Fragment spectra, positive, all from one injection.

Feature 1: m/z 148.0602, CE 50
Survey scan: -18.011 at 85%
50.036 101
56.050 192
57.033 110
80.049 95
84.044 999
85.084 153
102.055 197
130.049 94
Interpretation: The ion is C5H10NO4+. Class: Carboxylic acids and derivatives. Estimated probability 1.00. tR 13.0 min.
Peak formulas, by exact mass: 130.049 = C5H8NO3+; 102.055 = C4H8NO2+; 84.044 = C4H6NO+; 57.033 = C3H5O+; 56.050 = C3H6N+

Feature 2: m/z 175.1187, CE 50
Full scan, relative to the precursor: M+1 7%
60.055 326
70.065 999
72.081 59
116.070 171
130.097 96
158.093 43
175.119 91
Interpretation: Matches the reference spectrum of Arginine. Formula C6H14N4O2, ion [M+H]+, structure N=C(N)NCCCC(N)C(=O)O. tR 12.9 min.
Peak formulas, by exact mass: 175.119 = precursor; 158.093 = C6H12N3O2+; 130.097 = C5H12N3O+; 116.070 = C5H10NO2+ from *CCCC(N)C(=O)O; 72.081 = C4H10N+; 70.065 = C4H8N+

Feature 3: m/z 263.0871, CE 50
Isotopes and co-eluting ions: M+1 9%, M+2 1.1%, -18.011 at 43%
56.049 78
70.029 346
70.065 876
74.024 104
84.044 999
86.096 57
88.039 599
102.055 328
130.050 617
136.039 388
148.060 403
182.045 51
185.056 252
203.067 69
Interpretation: C9H14N2O7, [M+H]+: Asp-Glu or an isomer (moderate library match). NC(CC(=O)O)C(=O)NC(CCC(=O)O)C(=O)O. tR 12.9 min.
Peak formulas, by exact mass: 203.067 = C7H11N2O5+; 185.056 = C7H9N2O4+; 182.045 = C8H8NO4+; 148.060 = C5H10NO4+; 136.039 = C7H6NO2+; 130.050 = C5H8NO3+; 102.055 = C4H8NO2+; 88.039 = C3H6NO2+; 84.044 = C4H6NO+; 70.029 = C3H4NO+

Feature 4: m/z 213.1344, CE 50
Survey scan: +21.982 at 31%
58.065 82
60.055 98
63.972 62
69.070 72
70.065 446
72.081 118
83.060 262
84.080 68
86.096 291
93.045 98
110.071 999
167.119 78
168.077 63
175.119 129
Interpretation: Likely formula C9H16N4O2 ([M+H]+, ion C9H17N4O2+). Estimated probability 0.92. tR 12.9 min.
Peak formulas, by exact mass: 175.119 = C6H15N4O2+; 168.077 = C7H10N3O2+; 110.071 = C5H8N3+; 93.045 = C5H5N2+; 86.096 = C5H12N+; 84.080 = C5H10N+; 83.060 = C4H7N2+; 72.081 = C4H10N+; 70.065 = C4H8N+; 69.070 = C5H9+; 58.065 = C3H8N+
Candidates for C9H16N4O2 [M+H]+, with the chance of each: 3-aminopropyl (2S)-2-amino-3-(1H-imidazol-5-yl)propanoate, NCCCOC(=O)C(N)Cc1cnc[nH]1: 13%; NC(Cc1cnc[nH]1)C(=O)NCCCO (in silico): 6%; none of these: 81%

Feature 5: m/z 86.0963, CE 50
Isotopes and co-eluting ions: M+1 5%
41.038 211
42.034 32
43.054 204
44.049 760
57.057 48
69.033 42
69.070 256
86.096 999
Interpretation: The ion is C5H12N+. Possibly formed in the source. Estimated probability 1.00. tR 12.9 min.
Peak formulas, by exact mass: 86.096 = precursor; 69.070 = C5H9+; 44.049 = C2H6N+; 43.054 = C3H7+; 42.034 = C2H4N+; 41.038 = C3H5+

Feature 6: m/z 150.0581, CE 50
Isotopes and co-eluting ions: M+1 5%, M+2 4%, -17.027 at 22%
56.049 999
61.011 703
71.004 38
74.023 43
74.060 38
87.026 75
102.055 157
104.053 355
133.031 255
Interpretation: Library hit: Methionine; C5H11NO2S; [M+H]+; CSCCC(N)C(=O)O. tR 12.9 min.
Peak formulas, by exact mass: 133.031 = C5H9O2S+; 104.053 = C4H10NS+; 102.055 = C4H8NO2+; 87.026 = C4H7S+; 74.060 = C3H8NO+; 74.023 = C2H4NO2+; 61.011 = C2H5S+; 56.049 = C3H6N+

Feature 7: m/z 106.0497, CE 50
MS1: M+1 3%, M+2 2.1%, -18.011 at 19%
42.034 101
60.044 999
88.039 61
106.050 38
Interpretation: The ion is C3H8NO3+. Possibly formed in the source. Estimated probability 1.00. tR 12.9 min.
Peak formulas, by exact mass: 106.050 = precursor; 88.039 = C3H6NO2+; 60.044 = C2H6NO+; 42.034 = C2H4N+

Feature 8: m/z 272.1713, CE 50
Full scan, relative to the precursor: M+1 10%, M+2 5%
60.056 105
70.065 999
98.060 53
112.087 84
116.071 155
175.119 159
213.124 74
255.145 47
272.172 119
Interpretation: Likely formula C11H21N5O3 ([M+H]+, ion C11H22N5O3+). Class: Carboxylic acids and derivatives. Estimated probability 0.99. tR 13.0 min.
Peak formulas, by exact mass: 272.172 = precursor; 255.145 = C11H19N4O3+; 175.119 = C6H15N4O2+; 116.071 = C5H10NO2+; 112.087 = C5H10N3+; 98.060 = C5H8NO+; 70.065 = C4H8N+
Candidates for C11H21N5O3 [M+H]+, with the chance of each: NC(N)=NCCCC(N)C(=O)N1CCCC1C(=O)O: 40%; Prolylarginine, N=C(N)NCCCC(NC(=O)C1CCCN1)C(=O)O: 7%; none of these: 53%

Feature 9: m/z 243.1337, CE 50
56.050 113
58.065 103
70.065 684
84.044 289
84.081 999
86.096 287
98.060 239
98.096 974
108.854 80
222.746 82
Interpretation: The ion is C11H19N2O4+. Estimated probability 0.99. tR 12.9 min.
Peak formulas, by exact mass: 98.096 = C6H12N+; 98.060 = C5H8NO+; 86.096 = C5H12N+; 84.081 = C5H10N+; 84.044 = C4H6NO+; 70.065 = C4H8N+; 58.065 = C3H8N+; 56.050 = C3H6N+

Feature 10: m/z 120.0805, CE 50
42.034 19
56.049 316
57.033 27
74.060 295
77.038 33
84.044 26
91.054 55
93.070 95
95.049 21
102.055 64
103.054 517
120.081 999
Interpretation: The ion is C8H10N+. Possibly formed in the source. Estimated probability 1.00. tR 13.0 min.
Peak formulas, by exact mass: 120.081 = precursor; 103.054 = C8H7+; 93.070 = C7H9+; 91.054 = C7H7+; 77.038 = C6H5+; 56.049 = C3H6N+

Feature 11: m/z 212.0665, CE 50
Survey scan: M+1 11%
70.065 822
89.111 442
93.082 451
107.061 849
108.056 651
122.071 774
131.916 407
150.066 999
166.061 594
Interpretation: Tentative composition C8H10N3O4+. Estimated probability 0.73. tR 12.9 min.
Peak formulas, by exact mass: 166.061 = C7H8N3O2+; 150.066 = C7H8N3O+; 122.071 = C6H8N3+; 108.056 = C5H6N3+; 107.061 = C6H7N2+; 70.065 = C4H8N+
Candidates, with the chance of each: O=C(O)C(CCC(O)c1ncn[nH]1)C(=O)O as [M+H-H2O]+: 11%; 3,5-diamino-4-methyl-2-nitrobenzoic acid, Cc1c(N)cc(C(=O)O)c([N+](=O)[O-])c1N as [M+H]+: 3%; none of these: 86%

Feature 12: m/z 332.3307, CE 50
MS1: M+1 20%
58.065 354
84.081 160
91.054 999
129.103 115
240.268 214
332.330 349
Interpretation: The ion is C23H42N+. Estimated probability 1.00. tR 13.0 min.
Peak formulas, by exact mass: 332.330 = precursor; 240.268 = C16H34N+; 91.054 = C7H7+; 84.081 = C5H10N+; 58.065 = C3H8N+

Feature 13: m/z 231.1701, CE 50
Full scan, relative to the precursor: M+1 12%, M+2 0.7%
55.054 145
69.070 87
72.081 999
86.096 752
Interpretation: C11H22N2O3, seen as [M+H]+. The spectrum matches ValylIsoleucine, C(N)(C(=O)NC(C(=O)O)C(C)CC)C(C)C (MSI level 2). No standard was run, so an isomer is possible. tR 12.9 min.
Peak formulas, by exact mass: 86.096 = C5H12N+; 72.081 = C4H10N+; 55.054 = C4H7+

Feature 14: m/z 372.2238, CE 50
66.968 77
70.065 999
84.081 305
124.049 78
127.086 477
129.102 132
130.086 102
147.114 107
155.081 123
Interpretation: Likely formula C16H29N5O5 ([M+H]+, ion C16H30N5O5+). Estimated probability 0.97. tR 12.9 min.
Peak formulas, by exact mass: 155.081 = C7H11N2O2+; 130.086 = C6H12NO2+; 129.102 = C6H13N2O+; 127.086 = C6H11N2O+; 84.081 = C5H10N+; 70.065 = C4H8N+
Candidates for C16H29N5O5 [M+H]+, with the chance of each: CC(N)C(=O)NCC(=O)N1CCCC1C(=O)NC(CCCCN)C(=O)O (in silico): 23%; none of these: 77%

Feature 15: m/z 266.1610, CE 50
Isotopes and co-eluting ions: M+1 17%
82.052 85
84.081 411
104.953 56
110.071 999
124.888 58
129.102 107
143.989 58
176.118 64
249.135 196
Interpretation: The ion is C12H20N5O2+. Estimated probability 0.95. tR 13.0 min.
Peak formulas, by exact mass: 249.135 = C12H17N4O2+; 176.118 = C10H14N3+; 129.102 = C6H13N2O+; 110.071 = C5H8N3+; 84.081 = C5H10N+

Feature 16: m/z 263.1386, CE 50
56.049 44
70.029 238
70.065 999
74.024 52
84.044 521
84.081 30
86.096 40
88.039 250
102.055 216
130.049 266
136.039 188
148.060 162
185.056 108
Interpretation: Likely formula C14H18N2O3 ([M+H]+, ion C14H19N2O3+). Estimated probability 0.90. tR 12.9 min.
Peak formulas, by exact mass: 136.039 = C7H6NO2+; 130.049 = C5H8NO3+; 102.055 = C4H8NO2+; 88.039 = C3H6NO2+; 86.096 = C5H12N+; 84.044 = C4H6NO+; 74.024 = C2H4NO2+; 70.065 = C4H8N+; 70.029 = C3H4NO+; 56.049 = C3H6N+
Candidates for C14H18N2O3 [M+H]+, with the chance of each: Prolylyphenylalanine, O=C(O)C(Cc1ccccc1)NC(=O)C1CCCN1: 38%; none of these: 62%

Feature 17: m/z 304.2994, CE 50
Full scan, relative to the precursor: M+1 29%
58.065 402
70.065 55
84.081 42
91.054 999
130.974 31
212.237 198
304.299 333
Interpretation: The ion is C21H38N+. Class: Benzene and substituted derivatives. Estimated probability 1.00. tR 12.9 min.
Peak formulas, by exact mass: 304.299 = precursor; 212.237 = C14H30N+; 91.054 = C7H7+; 84.081 = C5H10N+; 70.065 = C4H8N+; 58.065 = C3H8N+

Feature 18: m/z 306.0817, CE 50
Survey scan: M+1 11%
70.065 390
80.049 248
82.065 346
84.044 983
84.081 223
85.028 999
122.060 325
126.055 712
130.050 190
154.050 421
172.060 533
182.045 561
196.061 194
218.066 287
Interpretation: Likely formula C11H15NO9 ([M+H]+, ion C11H16NO9+). Class: Carboxylic acids and derivatives. Estimated probability 0.98. tR 12.9 min.
Peak formulas, by exact mass: 218.066 = C8H12NO6+; 196.061 = C9H10NO4+; 182.045 = C8H8NO4+; 172.060 = C7H10NO4+; 154.050 = C7H8NO3+; 130.050 = C5H8NO3+; 126.055 = C6H8NO2+; 122.060 = C7H8NO+; 85.028 = C4H5O2+; 84.081 = C5H10N+; 84.044 = C4H6NO+; 82.065 = C5H8N+; 80.049 = C5H6N+; 70.065 = C4H8N+

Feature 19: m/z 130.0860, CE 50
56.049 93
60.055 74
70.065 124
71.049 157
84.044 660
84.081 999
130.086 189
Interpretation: The ion is C6H12NO2+. Possibly formed in the source. Estimated probability 1.00. tR 12.9 min.
Peak formulas, by exact mass: 130.086 = precursor; 84.081 = C5H10N+; 84.044 = C4H6NO+; 71.049 = C4H7O+; 70.065 = C4H8N+; 56.049 = C3H6N+

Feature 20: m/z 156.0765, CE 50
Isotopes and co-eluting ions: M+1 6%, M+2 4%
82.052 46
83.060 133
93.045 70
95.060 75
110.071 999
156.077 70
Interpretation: Neutral formula C6H9N3O2 ([M+H]+); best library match histidine, SMILES c1ncc(CC(N)C(=O)O)[nH]1. tR 12.9 min.
Peak formulas, by exact mass: 156.077 = precursor; 110.071 = C5H8N3+ histidine immonium; 95.060 = C5H7N2+; 93.045 = C5H5N2+; 83.060 = C4H7N2+ from *Cc1cnc[nH]1

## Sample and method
Organism: Escherichia coli
Acquired on: Thermo Orbitrap Exploris 240
Run details: time: 0 h; strain: clinical isolate; dose: 4x MIC; material: culture supernatant
Project: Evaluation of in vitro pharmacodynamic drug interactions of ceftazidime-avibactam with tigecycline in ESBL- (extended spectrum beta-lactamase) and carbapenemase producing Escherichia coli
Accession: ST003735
